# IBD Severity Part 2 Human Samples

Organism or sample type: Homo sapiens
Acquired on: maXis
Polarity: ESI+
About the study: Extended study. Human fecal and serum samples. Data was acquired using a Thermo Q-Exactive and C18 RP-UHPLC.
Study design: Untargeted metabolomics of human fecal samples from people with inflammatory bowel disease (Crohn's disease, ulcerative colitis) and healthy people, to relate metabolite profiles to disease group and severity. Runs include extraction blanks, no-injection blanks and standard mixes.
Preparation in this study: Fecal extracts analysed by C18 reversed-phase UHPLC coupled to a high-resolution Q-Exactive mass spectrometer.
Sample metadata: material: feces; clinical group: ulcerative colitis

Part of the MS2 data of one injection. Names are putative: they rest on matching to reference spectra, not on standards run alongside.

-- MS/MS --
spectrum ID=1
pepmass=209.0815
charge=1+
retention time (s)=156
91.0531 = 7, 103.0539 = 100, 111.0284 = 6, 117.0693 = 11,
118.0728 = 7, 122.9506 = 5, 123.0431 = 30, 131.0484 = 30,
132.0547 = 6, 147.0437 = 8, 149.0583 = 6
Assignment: Ion formula C11H13O4+; adduct and structure open. Estimated probability 1.00.
Ranked candidates: 5-(3,4-Dihydroxybenzyl)-4,5-dihydrofuran-2(3H)-one, O=C1CCC(Cc2ccc(O)c(O)c2)O1 as [M+H]+ 0.17; 4-Hydroxy-(3',4'-dihydroxyphenyl)-valeric acid, O=C(O)CCC(O)Cc1ccc(O)c(O)c1 as [M+H-H2O]+ 0.05; 5-[(2,3-dihydroxyphenyl)methyl]oxolan-2-one, O=C1CCC(Cc2cccc(O)c2O)O1 as [M+H]+ 0.03; none of these 0.75
Annotated peaks: 147.0437: C9H7O2+ (C2H6O2 lost); 131.0484: C9H7O+ (C2H6O3 lost); 123.0431: C7H7O2+ (C4H6O2 lost); 117.0693: C9H9+ (C2H4O4 lost); 103.0539: C8H7+

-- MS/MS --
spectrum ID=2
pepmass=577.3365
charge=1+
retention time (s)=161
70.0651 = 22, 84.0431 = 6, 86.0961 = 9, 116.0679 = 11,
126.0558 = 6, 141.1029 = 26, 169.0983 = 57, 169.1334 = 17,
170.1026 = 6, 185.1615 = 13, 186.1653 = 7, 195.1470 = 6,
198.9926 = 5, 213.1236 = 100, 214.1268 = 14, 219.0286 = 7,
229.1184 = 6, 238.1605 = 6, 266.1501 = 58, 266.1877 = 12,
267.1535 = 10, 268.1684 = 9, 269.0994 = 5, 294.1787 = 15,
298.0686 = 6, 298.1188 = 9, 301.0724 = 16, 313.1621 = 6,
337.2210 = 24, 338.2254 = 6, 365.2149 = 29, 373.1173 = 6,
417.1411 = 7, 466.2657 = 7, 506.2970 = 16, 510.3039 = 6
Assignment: Likely formula C28H44N6O7 ([M+H]+, ion C28H45N6O7+). Estimated probability 0.91.
Ranked candidates for C28H44N6O7 [M+H]+: CC(N)C(=O)N1CCCC1C(=O)N1CCCC1C(=O)NC(C(=O)N1CCCC1C(=O)N1CCCC1C(=O)O)C(C)C (in silico) 0.19; none of these 0.81
Annotated peaks: 506.2970: C25H40N5O6+ (C3H5NO lost); 466.2657: C22H36N5O6+; 365.2149: C13H29N6O6+; 313.1621: C12H21N6O4+; 301.0724: C17H9N4O2+; 298.1188: C16H16N3O3+; 269.0994: C9H13N6O4+; 266.1877: C16H26O3+•; 266.1501: C13H20N3O3+; 229.1184: C10H17N2O4+; 219.0286: C11H7O5+; 213.1236: C10H17N2O3+; 169.1334: C9H17N2O+; 141.1029: C7H13N2O+; 126.0558: C6H8NO2+; 86.0961: C5H12N+; 70.0651: C4H8N+

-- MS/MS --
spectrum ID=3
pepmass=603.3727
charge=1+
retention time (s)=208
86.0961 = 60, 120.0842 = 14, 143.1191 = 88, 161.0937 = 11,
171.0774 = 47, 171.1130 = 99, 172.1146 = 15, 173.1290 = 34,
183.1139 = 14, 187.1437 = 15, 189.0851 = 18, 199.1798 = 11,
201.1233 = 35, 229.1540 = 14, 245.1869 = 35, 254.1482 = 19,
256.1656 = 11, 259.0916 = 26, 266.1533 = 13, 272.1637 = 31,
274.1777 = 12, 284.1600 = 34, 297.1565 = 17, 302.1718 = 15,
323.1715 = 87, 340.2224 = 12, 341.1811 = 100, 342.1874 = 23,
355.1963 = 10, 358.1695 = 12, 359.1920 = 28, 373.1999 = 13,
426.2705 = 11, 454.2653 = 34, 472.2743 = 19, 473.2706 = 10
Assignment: Likely formula C27H50N6O9 ([M+H]+, ion C27H51N6O9+). Estimated probability 0.95.
Annotated peaks: 473.2706: C20H37N6O7+; 454.2653: C21H36N5O6+; 359.1920: C15H27N4O6+; 340.2224: C17H30N3O4+; 323.1715: C15H23N4O4+; 302.1718: C13H24N3O5+; 297.1565: C13H21N4O4+; 284.1600: C13H22N3O4+; 272.1637: C17H22NO2+; 266.1533: C18H20NO+; 259.0916: C10H15N2O6+; 256.1656: C12H22N3O3+; 254.1482: C10H18N6O2+•; 229.1540: C11H21N2O3+; 201.1233: C9H17N2O3+; 199.1798: C11H23N2O+; 187.1437: C9H19N2O2+; 173.1290: C8H17N2O2+; 171.1130: C8H15N2O2+; 86.0961: C5H12N+

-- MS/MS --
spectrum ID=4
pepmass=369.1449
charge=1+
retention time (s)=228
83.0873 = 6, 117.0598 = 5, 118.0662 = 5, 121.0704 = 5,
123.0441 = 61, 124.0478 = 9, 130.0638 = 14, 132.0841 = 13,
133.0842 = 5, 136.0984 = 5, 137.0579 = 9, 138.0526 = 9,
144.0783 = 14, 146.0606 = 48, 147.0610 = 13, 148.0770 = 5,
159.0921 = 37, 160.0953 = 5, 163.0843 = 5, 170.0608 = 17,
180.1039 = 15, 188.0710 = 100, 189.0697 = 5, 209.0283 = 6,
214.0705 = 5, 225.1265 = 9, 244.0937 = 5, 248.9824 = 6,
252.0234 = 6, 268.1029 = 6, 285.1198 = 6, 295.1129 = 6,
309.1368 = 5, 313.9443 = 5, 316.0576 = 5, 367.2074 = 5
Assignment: Likely formula C20H20N2O5 ([M+H]+, ion C20H21N2O5+). Estimated probability 0.94.
Ranked candidates for C20H20N2O5 [M+H]+: O=C(CCc1ccc(O)c(O)c1)NC(Cc1c[nH]c2ccccc12)C(=O)O (in silico) 0.20; none of these 0.80
Annotated peaks: 225.1265: C16H17O+; 214.0705: C9H12NO5+; 189.0697: C15H9+; 188.0710: C11H10NO2+; 170.0608: C11H8NO+; 159.0921: C10H11N2+; 146.0606: C9H8NO+; 123.0441: C7H7O2+

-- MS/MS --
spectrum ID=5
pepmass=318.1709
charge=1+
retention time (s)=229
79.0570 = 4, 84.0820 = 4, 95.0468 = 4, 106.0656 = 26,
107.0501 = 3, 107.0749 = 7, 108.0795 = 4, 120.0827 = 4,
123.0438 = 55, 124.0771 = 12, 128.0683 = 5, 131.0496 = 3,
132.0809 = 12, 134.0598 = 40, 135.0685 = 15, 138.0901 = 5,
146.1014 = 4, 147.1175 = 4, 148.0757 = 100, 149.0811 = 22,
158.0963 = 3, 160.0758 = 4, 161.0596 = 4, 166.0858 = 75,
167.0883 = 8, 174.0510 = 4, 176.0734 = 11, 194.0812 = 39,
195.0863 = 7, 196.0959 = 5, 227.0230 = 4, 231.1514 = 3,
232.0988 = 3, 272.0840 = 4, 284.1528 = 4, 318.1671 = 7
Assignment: Ion formula C18H24NO4+; adduct and structure open. Estimated probability 0.97.
Annotated peaks: 318.1671: C18H24NO4+ precursor; 196.0959: C10H14NO3+; 194.0812: C10H12NO3+; 166.0858: C9H12NO2+; 161.0596: C10H9O2+; 148.0757: C9H10NO+; 135.0685: C8H9NO+•; 134.0598: C8H8NO+; 132.0809: C9H10N+; 123.0438: C7H7O2+; 106.0656: C7H8N+

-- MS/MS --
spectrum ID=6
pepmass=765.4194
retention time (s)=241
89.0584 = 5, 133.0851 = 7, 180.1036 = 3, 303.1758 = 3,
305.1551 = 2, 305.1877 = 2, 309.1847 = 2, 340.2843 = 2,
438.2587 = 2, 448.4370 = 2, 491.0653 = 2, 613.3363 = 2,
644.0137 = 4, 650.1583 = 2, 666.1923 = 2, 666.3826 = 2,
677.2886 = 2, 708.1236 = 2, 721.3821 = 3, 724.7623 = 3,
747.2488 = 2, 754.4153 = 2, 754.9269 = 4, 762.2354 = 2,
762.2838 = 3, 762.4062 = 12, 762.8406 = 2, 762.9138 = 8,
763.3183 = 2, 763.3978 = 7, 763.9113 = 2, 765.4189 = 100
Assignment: No annotation.

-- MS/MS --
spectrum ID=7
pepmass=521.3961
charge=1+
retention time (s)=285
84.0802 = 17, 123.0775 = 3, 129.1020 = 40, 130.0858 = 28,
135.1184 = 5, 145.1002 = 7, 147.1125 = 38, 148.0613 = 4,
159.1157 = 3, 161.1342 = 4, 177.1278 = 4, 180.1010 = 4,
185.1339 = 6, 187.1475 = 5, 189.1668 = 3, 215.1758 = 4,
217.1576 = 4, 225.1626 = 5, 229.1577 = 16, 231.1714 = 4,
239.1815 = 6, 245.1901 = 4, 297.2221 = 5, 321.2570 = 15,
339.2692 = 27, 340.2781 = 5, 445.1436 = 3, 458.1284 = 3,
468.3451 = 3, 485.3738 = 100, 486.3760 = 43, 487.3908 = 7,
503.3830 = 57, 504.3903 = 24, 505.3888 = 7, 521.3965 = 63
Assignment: Putatively Lys-DCA (C30H52N2O5, [M+H]+): CC(CCC(=O)NC(CCCCN)C(=O)O)C1CCC2C3CCC4CC(O)CCC4(C)C3CC(O)C12C Alternative with the same formula: Lys-HDCA (CC(CCC(=O)NC(CCCCN)C(=O)O)C1CCC2C3CC(O)C4CC(O)CCC4(C)C3CCC12C).
Annotated peaks: 521.3965: C30H53N2O5+ precursor; 504.3903: C30H52N2O4+•; 503.3830: C30H51N2O4+ (H2O lost); 485.3738: C30H49N2O3+ (2 H2O lost); 229.1577: C16H21O+; 177.1278: C12H17O+; 147.1125: C6H15N2O2+; 130.0858: C6H12NO2+; 129.1020: C6H13N2O+; 84.0802: C5H10N+

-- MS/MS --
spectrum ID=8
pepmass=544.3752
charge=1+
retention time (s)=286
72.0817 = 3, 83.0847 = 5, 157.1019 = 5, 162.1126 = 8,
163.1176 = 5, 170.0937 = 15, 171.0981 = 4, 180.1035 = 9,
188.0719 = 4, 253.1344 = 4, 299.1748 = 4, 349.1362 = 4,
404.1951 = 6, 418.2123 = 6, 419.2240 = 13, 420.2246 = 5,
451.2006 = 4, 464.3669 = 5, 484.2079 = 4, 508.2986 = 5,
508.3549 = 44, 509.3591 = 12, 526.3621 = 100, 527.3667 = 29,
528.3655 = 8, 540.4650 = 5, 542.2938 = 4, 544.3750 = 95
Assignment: Likely formula C31H49N3O5 ([M+H]+, ion C31H50N3O5+). Estimated probability 0.95.
Ranked candidates for C31H49N3O5 [M+H]+: CC(CCC(=O)O)C1CCC2C3C(O)CC4CC(NC(Cc5cncn5C)C(=O)O)CCC4(C)C3CCC12C 0.19; CC(CCC(=O)NC(Cc1cncn1C)C(=O)O)C1CCC2C3CCC4CC(O)CCC4(C)C3CC(O)C12C (in silico) 0.10; CC(CCC(=O)NC(Cc1cncn1C)C(=O)O)C1CCC2C3C(O)CC4CC(O)CCC4(C)C3CCC12C (in silico) 0.07; none of these 0.64
Annotated peaks: 544.3750: C31H50N3O5+ precursor; 526.3621: C31H48N3O4+ (H2O lost); 508.3549: C31H46N3O3+ (2 H2O lost); 253.1344: C16H17N2O+; 162.1126: C7H16NO3+; 157.1019: C12H13+; 83.0847: C6H11+

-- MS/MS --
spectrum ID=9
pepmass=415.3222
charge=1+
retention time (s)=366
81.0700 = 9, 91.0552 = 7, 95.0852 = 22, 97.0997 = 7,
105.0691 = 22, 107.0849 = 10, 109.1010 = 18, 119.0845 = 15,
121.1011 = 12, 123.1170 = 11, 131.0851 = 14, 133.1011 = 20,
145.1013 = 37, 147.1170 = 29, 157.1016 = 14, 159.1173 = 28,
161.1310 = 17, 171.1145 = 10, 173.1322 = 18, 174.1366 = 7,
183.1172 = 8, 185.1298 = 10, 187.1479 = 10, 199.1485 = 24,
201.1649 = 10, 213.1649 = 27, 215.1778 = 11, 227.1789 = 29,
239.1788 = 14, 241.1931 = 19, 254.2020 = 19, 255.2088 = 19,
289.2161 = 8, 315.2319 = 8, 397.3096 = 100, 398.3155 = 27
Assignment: Ion formula C27H43O3+; adduct and structure open. Estimated probability 1.00.
Annotated peaks: 397.3096: C27H41O2+ (H2O lost); 315.2319: C21H31O2+; 289.2161: C19H29O2+; 254.2020: C19H26+•; 239.1788: C18H23+; 227.1789: C17H23+; 199.1485: C15H19+; 187.1479: C14H19+; 183.1172: C14H15+; 173.1322: C13H17+; 159.1173: C12H15+; 157.1016: C12H13+; 147.1170: C11H15+; 145.1013: C11H13+; 133.1011: C10H13+; 131.0851: C10H11+; 123.1170: C9H15+; 121.1011: C9H13+; 119.0845: C9H11+; 109.1010: C8H13+; 107.0849: C8H11+; 105.0691: C8H9+; 95.0852: C7H11+; 91.0552: C7H7+; 81.0700: C6H9+

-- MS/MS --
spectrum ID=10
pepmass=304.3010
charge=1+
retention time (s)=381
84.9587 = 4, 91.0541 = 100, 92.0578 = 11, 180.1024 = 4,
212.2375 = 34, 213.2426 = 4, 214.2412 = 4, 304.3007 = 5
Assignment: [M]+ of C21H38N: Benzododecinium, CCCCCCCCCCCC[N+](C)(C)Cc1ccccc1, or an isomer much like it. Estimated probability 0.92.
Ranked candidates for C21H38N [M]+: Benzododecinium, CCCCCCCCCCCC[N+](C)(C)Cc1ccccc1 0.92; none of these 0.08
Annotated peaks: 304.3007: C21H38N+ precursor; 212.2375: C14H30N+ (C7H8 lost); 91.0541: C7H7+

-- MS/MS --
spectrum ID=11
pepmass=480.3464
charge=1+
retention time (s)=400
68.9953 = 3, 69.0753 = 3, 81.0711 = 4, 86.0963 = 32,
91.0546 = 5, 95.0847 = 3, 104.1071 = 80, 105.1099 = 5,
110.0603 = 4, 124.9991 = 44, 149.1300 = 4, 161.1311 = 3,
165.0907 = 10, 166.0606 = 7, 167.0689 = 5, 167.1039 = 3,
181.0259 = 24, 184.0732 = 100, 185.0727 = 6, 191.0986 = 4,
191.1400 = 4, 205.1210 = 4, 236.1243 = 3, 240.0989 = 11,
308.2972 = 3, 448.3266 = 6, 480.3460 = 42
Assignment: Likely formula C24H50NO6P ([M+H]+, ion C24H51NO6P+). Estimated probability 0.97.
Annotated peaks: 480.3460: C24H51NO6P+ precursor; 240.0989: C8H19NO5P+; 184.0732: C5H15NO4P+; 181.0259: C5H10O5P+; 165.0907: C10H13O2+; 124.9991: C2H6O4P+; 110.0603: C6H8NO+; 104.1071: C5H14NO+; 91.0546: C7H7+; 86.0963: C5H12N+

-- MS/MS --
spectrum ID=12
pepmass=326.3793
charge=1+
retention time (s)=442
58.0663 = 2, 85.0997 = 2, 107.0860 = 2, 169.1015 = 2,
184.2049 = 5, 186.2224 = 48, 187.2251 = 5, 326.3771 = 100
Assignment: [M]+ of C22H48N: Didecyl-dimethylammonium, CCCCCCCCCC[N+](C)(C)CCCCCCCCCC, or an isomer much like it. Estimated probability 0.96.
Ranked candidates for C22H48N [M]+: Didecyl-dimethylammonium, CCCCCCCCCC[N+](C)(C)CCCCCCCCCC 0.96; none of these 0.04
Annotated peaks: 326.3771: C22H48N+ precursor; 186.2224: C12H28N+
